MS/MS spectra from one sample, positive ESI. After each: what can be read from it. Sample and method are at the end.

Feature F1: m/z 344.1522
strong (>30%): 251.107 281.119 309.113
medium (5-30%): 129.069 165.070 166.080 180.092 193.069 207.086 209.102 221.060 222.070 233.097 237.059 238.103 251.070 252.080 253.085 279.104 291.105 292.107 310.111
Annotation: Composition C19H22NO5+; not identified further. Confidence 0.98. It comes off at 198 s.

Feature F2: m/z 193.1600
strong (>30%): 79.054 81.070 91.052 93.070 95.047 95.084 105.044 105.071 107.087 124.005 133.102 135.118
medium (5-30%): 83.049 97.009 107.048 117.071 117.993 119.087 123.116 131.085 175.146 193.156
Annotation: Composition C13H21O+; not identified further. Confidence 0.97. It comes off at 125 s.

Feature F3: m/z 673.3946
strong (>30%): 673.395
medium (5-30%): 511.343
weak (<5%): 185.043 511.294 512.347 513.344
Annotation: C36H58NaO10+; most likely C36H58O10 as [M+Na]+. No structure assigned. Likely class: Prenol lipids. Confidence 0.97. It comes off at 174 s.
Structure candidates for C36H58O10 [M+Na]+, most likely first: Pedunculoside, CC1CCC2(C(=O)OC3OC(CO)C(O)C(O)C3O)CCC3(C)C(=CCC4C5(C)CCC(O)C(C)(CO)C5CCC43C)C2C1(C)O: 7%; CC1C(CO)CCC2(C(=O)OC3OC(CO)C(O)C(O)C3O)CCC3(C)C(=CCC4C5(C)CC(O)C(O)C(C)(C)C5CCC43C)C12: 4%; Rosamultin, CC1CCC2(C(=O)OC3OC(CO)C(O)C(O)C3O)CCC3(C)C(=CCC4C5(C)CC(O)C(O)C(C)(C)C5CCC43C)C2C1(C)O: 3%; other: 86%

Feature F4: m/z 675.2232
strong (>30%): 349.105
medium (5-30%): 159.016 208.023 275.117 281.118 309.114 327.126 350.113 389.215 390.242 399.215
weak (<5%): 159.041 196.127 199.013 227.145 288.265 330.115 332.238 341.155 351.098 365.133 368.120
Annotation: C19H18O5, seen as [2M+Na]+; assigned to Cc1c(-c2ccc3c(c2)OCO3)oc2ccc(C(O)C(C)O)cc12. Likely class: 2-arylbenzofuran flavonoids. This ion alone may not settle the call. Confidence 0.93. It comes off at 199 s.

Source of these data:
Mass spectrometer: Maxis II HD Bruker q-TOF
Sample: run type: standard
Title: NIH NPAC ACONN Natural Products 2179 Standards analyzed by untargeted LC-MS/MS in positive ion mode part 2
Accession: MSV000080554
